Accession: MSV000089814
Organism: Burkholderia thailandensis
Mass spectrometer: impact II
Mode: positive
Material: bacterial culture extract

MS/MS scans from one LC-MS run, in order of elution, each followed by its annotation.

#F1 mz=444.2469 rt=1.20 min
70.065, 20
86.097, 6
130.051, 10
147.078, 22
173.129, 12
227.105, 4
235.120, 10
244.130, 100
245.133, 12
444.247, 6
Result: Likely formula C19H33N5O7 ([M+H]+, ion C19H34N5O7+). (p = 0.97).
Chance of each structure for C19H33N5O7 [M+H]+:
- CCC(C)C(NC(=O)C(N)CO)C(=O)N1CCCC1C(=O)NC(CCC(N)=O)C(=O)O (in silico) (0.13)
- CC(C)CC(NC(=O)C(N)CO)C(=O)N1CCCC1C(=O)NC(CCC(N)=O)C(=O)O (in silico) (0.06)
- not listed (0.81)
Annotated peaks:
- 70.065: C4H8N+
- 86.097: C5H12N+
- 130.051: C5H8NO3+
- 147.078: C5H11N2O3+
- 173.129: C8H17N2O2+
- 244.130: C10H18N3O4+
- 444.247: C19H34N5O7+ (precursor)

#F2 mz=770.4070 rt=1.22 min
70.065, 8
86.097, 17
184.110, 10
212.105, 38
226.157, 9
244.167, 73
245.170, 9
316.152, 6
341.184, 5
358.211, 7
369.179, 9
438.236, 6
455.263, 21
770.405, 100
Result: Likely formula C33H55N9O12 ([M+H]+, ion C33H56N9O12+). Class: Peptidomimetics. (p = 0.95).
Chance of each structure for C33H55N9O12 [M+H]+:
- CCC(C)C(NC(=O)C(CC(=O)O)NC(=O)C(N)CO)C(=O)N1CCCC1C(=O)NC(CC(N)=O)C(=O)N1CCCC1C(=O)NC(CCCCN)C(=O)O (in silico) (0.06)
- CC(C)CC(NC(=O)C(CC(=O)O)NC(=O)C(N)CO)C(=O)N1CCCC1C(=O)NC(CC(N)=O)C(=O)N1CCCC1C(=O)NC(CCCCN)C(=O)O (in silico) (0.04)
- not listed (0.90)
Annotated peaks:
- 70.065: C4H8N+
- 86.097: C5H12N+
- 212.105: C9H14N3O3+
- 226.157: C11H20N3O2+
- 244.167: C11H22N3O3+
- 770.405: C33H56N9O12+ (precursor)

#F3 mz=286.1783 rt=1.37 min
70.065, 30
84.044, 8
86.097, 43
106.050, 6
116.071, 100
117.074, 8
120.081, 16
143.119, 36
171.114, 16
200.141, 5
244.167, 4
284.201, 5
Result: Likely formula C13H23N3O4 ([M+H]+, ion C13H24N3O4+). Class: Carboxylic acids and derivatives. (p = 0.98).
Chance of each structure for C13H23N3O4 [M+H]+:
- Gly-Leu-Pro, CC(C)CC(NC(=O)CN)C(=O)N1CCCC1C(=O)O (0.26)
- Gly-Ile-Pro, CCC(C)C(NC(=O)CN)C(=O)N1CCCC1C(=O)O (0.11)
- CC(C)CC(N)C(=O)NCC(=O)N1CCCC1C(=O)O (0.05)
- not listed (0.58)
Annotated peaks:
- 70.065: C4H8N+
- 84.044: C4H6NO+
- 86.097: C5H12N+
- 106.050: C3H8NO3+
- 116.071: C5H10NO2+
- 120.081: C8H10N+
- 143.119: C7H15N2O+
- 171.114: C8H15N2O2+
- 200.141: C9H18N3O2+
- 244.167: C11H22N3O3+

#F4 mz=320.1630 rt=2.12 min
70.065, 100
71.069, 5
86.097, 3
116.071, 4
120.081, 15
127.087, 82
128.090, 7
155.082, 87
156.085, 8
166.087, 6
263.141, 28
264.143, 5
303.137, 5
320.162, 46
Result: Ion formula C16H22N3O4+; adduct and structure open. (p = 1.00).
Annotated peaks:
- 70.065: C4H8N+
- 116.071: C5H10NO2+
- 120.081: C8H10N+
- 127.087: C6H11N2O+
- 155.082: C7H11N2O2+
- 166.087: C9H12NO2+
- 263.141: C14H19N2O3+
- 303.137: C16H19N2O4+
- 320.162: C16H22N3O4+ (precursor)

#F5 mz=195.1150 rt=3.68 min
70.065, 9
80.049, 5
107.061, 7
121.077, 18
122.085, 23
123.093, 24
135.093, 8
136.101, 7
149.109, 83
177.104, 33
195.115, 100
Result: Likely formula C10H14N2O2 ([M+H]+, ion C10H15N2O2+). Class: Diazines. (p = 0.94).
Chance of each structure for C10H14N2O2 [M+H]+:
- 4-(5,6-dimethylpyrazin-2-yl)butanoic acid, Cc1ncc(CCCC(=O)O)nc1C (0.10)
- Cc1cnc(C)c(CCCC(=O)O)n1 (in silico) (0.07)
- Cc1cnc(CCCC(=O)O)c(C)n1 (in silico) (0.04)
- not listed (0.79)
Annotated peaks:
- 70.065: C4H8N+
- 80.049: C5H6N+
- 107.061: C6H7N2+
- 121.077: C7H9N2+
- 122.085: C7H10N2+•
- 123.093: C7H11N2+
- 135.093: C8H11N2+
- 149.109: C9H13N2+
- 177.104: C10H13N2O+
- 195.115: C10H15N2O2+ (precursor)

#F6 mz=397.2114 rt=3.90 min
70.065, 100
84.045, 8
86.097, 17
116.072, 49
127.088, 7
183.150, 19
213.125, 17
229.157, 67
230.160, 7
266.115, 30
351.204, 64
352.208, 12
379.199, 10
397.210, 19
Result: Likely formula C18H28N4O6 ([M+H]+, ion C18H29N4O6+). Class: Polypeptides. (p = 0.92).
Chance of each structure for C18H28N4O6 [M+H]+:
- CC(C)CC(NC(=O)CNC(=O)C1CCC(=O)N1)C(=O)N1CCCC1C(=O)O (in silico) (0.07)
- CCC(C)C(NC(=O)CNC(=O)C1CCC(=O)N1)C(=O)N1CCCC1C(=O)O (in silico) (0.06)
- not listed (0.87)
Annotated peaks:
- 70.065: C4H8N+
- 84.045: C4H6NO+
- 86.097: C5H12N+
- 116.072: C5H10NO2+
- 127.088: C6H11N2O+
- 183.150: C10H19N2O+
- 213.125: C10H17N2O3+
- 229.157: C11H21N2O3+
- 266.115: C12H16N3O4+
- 351.204: C17H27N4O4+
- 379.199: C18H27N4O5+
- 397.210: C18H29N4O6+ (precursor)

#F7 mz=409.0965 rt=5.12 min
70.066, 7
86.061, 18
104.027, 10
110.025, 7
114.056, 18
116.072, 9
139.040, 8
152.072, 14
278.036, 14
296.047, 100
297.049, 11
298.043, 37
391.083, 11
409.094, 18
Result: Likely formula C16H22Cl2N2O6 ([M+H]+, ion C16H23Cl2N2O6+). (p = 0.90).
Chance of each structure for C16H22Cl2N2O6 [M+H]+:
- CC(=O)NC(C)C(=O)NC1C2CC(O)CC(O)=C2C(=O)OC1(C)C(Cl)Cl (in silico) (0.18)
- not listed (0.82)
Annotated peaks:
- 70.066: C4H8N+
- 86.061: C4H8NO+
- 104.027: C4H7ClN+
- 110.025: C5H4NO2+
- 114.056: C5H8NO2+
- 116.072: C5H10NO2+
- 139.040: C7H7O3+
- 152.072: C8H10NO2+
- 278.036: C11H14Cl2NO3+
- 296.047: C11H16Cl2NO4+
- 391.083: C16H21Cl2N2O5+
- 409.094: C16H23Cl2N2O6+ (precursor)

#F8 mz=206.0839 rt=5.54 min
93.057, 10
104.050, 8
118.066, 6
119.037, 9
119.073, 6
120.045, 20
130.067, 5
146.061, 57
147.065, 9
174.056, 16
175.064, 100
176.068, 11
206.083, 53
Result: Likely formula C11H11NO3 ([M+H]+, ion C11H12NO3+). (p = 0.98).
Annotated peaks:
- 93.057: C6H7N+•
- 104.050: C7H6N+
- 118.066: C8H8N+
- 120.045: C7H6NO+
- 130.067: C9H8N+
- 146.061: C9H8NO+
- 174.056: C10H8NO2+
- 175.064: C10H9NO2+•
- 206.083: C11H12NO3+ (precursor)

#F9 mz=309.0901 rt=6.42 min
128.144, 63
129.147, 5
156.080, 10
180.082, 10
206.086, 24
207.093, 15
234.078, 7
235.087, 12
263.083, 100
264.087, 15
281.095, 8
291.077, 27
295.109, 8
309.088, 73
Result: Likely formula C17H12N2O4 ([M+H]+, ion C17H13N2O4+). Class: Harmala alkaloids. (p = 0.99).
Chance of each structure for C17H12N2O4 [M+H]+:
- Flazin, O=C(O)c1cc2c([nH]c3ccccc32)c(-c2ccc(CO)o2)n1 (0.47)
- Chaetominedione, O=c1[nH]c(=O)c(-c2ccc(CO)o2)c2[nH]c3ccccc3cc1-2 (0.10)
- O=C(O)c1cccc2[nH]c(C=Cc3ccc4c(c3)OOC4)nc12 (0.08)
- O=C1c2ncccc2-c2[nH]c(=O)c3cc(CO)c(CO)cc3c21 (0.03)
- not listed (0.32)
Annotated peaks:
- 180.082: C13H10N+
- 206.086: C14H10N2+•
- 207.093: C14H11N2+
- 235.087: C15H11N2O+
- 263.083: C16H11N2O2+
- 281.095: C16H13N2O3+
- 291.077: C17H11N2O3+
- 309.088: C17H13N2O4+ (precursor)

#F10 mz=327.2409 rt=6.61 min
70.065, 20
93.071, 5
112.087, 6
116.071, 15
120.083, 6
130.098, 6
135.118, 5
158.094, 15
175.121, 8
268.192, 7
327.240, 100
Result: Likely formula C16H30N4O3 ([M+H]+, ion C16H31N4O3+). Class: Carboxylic acids and derivatives. (p = 0.97).
Annotated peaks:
- 70.065: C4H8N+
- 93.071: C7H9+
- 112.087: C5H10N3+
- 116.071: C5H10NO2+
- 130.098: C5H12N3O+
- 135.118: C10H15+
- 158.094: C6H12N3O2+
- 268.192: C15H26NO3+
- 327.240: C16H31N4O3+ (precursor)

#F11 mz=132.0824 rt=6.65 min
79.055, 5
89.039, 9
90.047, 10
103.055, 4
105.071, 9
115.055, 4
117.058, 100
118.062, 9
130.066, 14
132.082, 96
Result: Ion formula C9H10N+; adduct and structure open. (p = 1.00).
Annotated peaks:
- 79.055: C6H7+
- 89.039: C7H5+
- 90.047: C7H6+•
- 103.055: C8H7+
- 105.071: C8H9+
- 117.058: C8H7N+•
- 132.082: C9H10N+ (precursor)

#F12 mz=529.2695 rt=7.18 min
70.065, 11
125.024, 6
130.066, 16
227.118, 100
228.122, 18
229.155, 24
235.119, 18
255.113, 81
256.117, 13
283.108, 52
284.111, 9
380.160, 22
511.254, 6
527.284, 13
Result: Ion formula C27H37N4O7+; adduct and structure open. This ion alone may not settle the call. (p = 0.91).
Annotated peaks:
- 70.065: C4H8N+
- 125.024: C6H5O3+
- 130.066: C9H8N+
- 227.118: C14H15N2O+
- 229.155: C11H21N2O3+
- 255.113: C15H15N2O2+
- 283.108: C16H15N2O3+

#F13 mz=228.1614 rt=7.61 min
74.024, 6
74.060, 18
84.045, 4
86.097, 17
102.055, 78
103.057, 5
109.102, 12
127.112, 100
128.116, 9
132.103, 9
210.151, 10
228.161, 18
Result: Ion formula C12H22NO3+; adduct and structure open. Class: Carboxylic acids and derivatives. (p = 1.00).
Annotated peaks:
- 74.024: C2H4NO2+
- 74.060: C3H8NO+
- 86.097: C5H12N+
- 102.055: C4H8NO2+
- 109.102: C8H13+
- 127.112: C8H15O+
- 132.103: C6H14NO2+
- 210.151: C12H20NO2+
- 228.161: C12H22NO3+ (precursor)

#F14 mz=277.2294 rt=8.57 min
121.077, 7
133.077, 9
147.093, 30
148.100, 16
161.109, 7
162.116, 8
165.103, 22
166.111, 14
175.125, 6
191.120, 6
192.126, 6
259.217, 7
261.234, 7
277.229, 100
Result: Ion formula C17H29N2O+; adduct and structure open. (p = 0.92).
Annotated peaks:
- 121.077: C7H9N2+
- 133.077: C8H9N2+
- 147.093: C9H11N2+
- 148.100: C9H12N2+•
- 161.109: C10H13N2+
- 162.116: C10H14N2+•
- 165.103: C9H13N2O+
- 166.111: C9H14N2O+•
- 175.125: C11H15N2+
- 191.120: C11H15N2O+
- 192.126: C11H16N2O+•
- 259.217: C17H27N2+
- 277.229: C17H29N2O+ (precursor)

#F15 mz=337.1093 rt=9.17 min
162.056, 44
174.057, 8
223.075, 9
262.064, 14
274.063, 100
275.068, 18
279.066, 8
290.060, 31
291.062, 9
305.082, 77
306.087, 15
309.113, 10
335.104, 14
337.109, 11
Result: Ion formula C20H17O5+; adduct and structure open. (p = 0.97).
Annotated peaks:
- 262.064: C17H10O3+•
- 274.063: C18H10O3+•
- 279.066: C17H11O4+
- 290.060: C18H10O4+•
- 305.082: C19H13O4+
- 309.113: C19H17O4+

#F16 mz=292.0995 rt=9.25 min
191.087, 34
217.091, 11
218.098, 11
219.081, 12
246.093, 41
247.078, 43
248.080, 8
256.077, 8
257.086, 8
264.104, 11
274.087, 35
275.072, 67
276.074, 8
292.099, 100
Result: Likely formula C18H13NO3 ([M+H]+, ion C18H14NO3+). (p = 0.91).
Annotated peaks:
- 191.087: C15H11+
- 217.091: C16H11N+•
- 218.098: C16H12N+
- 219.081: C16H11O+
- 246.093: C17H12NO+
- 247.078: C17H11O2+
- 256.077: C18H10NO+
- 257.086: C18H11NO+•
- 264.104: C17H14NO2+
- 274.087: C18H12NO2+
- 275.072: C18H11O3+
- 292.099: C18H14NO3+ (precursor)

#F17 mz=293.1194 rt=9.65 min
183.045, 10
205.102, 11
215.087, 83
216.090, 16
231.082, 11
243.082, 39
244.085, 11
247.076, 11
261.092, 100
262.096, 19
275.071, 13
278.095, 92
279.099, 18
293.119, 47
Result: Likely formula C19H16O3 ([M+H]+, ion C19H17O3+). Class: Benzene and substituted derivatives. (p = 1.00).
Annotated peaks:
- 183.045: C12H7O2+
- 205.102: C16H13+
- 215.087: C17H11+
- 231.082: C17H11O+
- 243.082: C18H11O+
- 247.076: C17H11O2+
- 261.092: C18H13O2+
- 278.095: C18H14O3+•
- 293.119: C19H17O3+ (precursor)

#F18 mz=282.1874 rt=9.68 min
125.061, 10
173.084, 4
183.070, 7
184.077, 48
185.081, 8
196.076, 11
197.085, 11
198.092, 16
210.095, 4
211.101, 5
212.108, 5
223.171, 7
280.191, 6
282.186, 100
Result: Level 4: C19H24NO+.
Annotated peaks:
- 183.070: C12H9NO+•
- 184.077: C12H10NO+
- 196.076: C13H10NO+
- 197.085: C13H11NO+•
- 198.092: C13H12NO+
- 211.101: C14H13NO+•
- 212.108: C14H14NO+
- 282.186: C19H24NO+ (precursor)

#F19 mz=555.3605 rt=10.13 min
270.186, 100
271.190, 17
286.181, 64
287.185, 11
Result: Not annotated.

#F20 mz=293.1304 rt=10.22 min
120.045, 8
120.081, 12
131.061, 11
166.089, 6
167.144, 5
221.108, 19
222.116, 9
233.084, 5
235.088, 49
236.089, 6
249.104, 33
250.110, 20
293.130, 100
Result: Likely formula C18H16N2O2 ([M+H]+, ion C18H17N2O2+). (p = 0.78).
Annotated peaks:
- 120.045: C7H6NO+
- 120.081: C8H10N+
- 131.061: C8H7N2+
- 221.108: C15H13N2+
- 222.116: C15H14N2+•
- 233.084: C16H11NO+•
- 235.088: C15H11N2O+
- 249.104: C16H13N2O+
- 250.110: C16H14N2O+•
- 293.130: C18H17N2O2+ (precursor)

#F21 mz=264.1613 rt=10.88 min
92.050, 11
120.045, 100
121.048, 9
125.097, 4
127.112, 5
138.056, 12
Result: Likely formula C15H21NO3 ([M+H]+, ion C15H22NO3+). Class: Benzene and substituted derivatives. (p = 0.98).
Chance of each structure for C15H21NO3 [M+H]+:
- N-octanoylanthranilic acid, CCCCCCCC(=O)Nc1ccccc1C(=O)O (0.35)
- octanoyl 2-aminobenzoate, CCCCCCCC(=O)OC(=O)c1ccccc1N (0.07)
- not listed (0.58)
Annotated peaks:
- 92.050: C6H6N+
- 120.045: C7H6NO+
- 127.112: C8H15O+
- 138.056: C7H8NO2+

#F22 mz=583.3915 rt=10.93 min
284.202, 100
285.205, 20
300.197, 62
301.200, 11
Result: Unassigned.

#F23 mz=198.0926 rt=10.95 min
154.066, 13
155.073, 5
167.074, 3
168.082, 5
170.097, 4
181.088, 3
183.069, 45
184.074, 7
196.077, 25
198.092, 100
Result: Ion formula C13H12NO+; adduct and structure open. (p = 1.00).
Annotated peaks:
- 154.066: C11H8N+
- 155.073: C11H9N+•
- 168.082: C12H10N+
- 170.097: C12H12N+
- 183.069: C12H9NO+•
- 198.092: C13H12NO+ (precursor)

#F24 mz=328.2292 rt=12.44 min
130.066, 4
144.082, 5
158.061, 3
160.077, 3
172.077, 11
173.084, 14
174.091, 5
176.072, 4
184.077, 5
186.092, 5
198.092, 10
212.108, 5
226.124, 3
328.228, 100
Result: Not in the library, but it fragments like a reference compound (CCCCCCC=CCc1c(C)c(O)c2ccccc2[n+]1[O-]) offset by +28.0313 = +C2H4. That gives C21H29NO2 ([M+H]+).
Annotated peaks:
- 130.066: C9H8N+
- 144.082: C10H10N+
- 158.061: C10H8NO+
- 160.077: C10H10NO+
- 172.077: C11H10NO+
- 173.084: C11H11NO+•
- 174.091: C11H12NO+
- 176.072: C10H10NO2+
- 184.077: C12H10NO+
- 186.092: C12H12NO+
- 198.092: C13H12NO+
- 212.108: C14H14NO+
- 226.124: C15H16NO+
- 328.228: C21H30NO2+ (precursor)

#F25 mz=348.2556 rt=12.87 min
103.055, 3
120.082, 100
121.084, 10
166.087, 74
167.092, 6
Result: Ion formula C21H34NO3+; adduct and structure open. Class: Carboxylic acids and derivatives. (p = 1.00).
Annotated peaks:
- 120.082: C8H10N+
- 166.087: C9H12NO2+

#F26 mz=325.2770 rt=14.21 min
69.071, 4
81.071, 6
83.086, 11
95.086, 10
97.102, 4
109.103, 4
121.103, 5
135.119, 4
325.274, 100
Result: Ion formula C20H37O3+; adduct and structure open. Class: Glycerolipids. (p = 0.99).
Annotated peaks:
- 69.071: C5H9+
- 81.071: C6H9+
- 83.086: C6H11+
- 95.086: C7H11+
- 97.102: C7H13+
- 121.103: C9H13+
- 325.274: C20H37O3+ (precursor)

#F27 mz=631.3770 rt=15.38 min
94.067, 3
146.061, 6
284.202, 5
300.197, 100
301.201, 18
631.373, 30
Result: No confident match or formula.

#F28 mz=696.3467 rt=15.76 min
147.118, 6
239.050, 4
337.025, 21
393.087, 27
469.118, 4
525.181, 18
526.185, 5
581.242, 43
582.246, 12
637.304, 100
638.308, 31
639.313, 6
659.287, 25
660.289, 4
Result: C37H43FN9O4+ fits the precursor and fragments; [M+H]+ of C37H42FN9O4. Structure not assigned.
Annotated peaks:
- 469.118: C23H14FN8O3+
- 525.181: C27H22FN8O3+
- 581.242: C31H30FN8O3+
- 637.304: C35H38FN8O3+
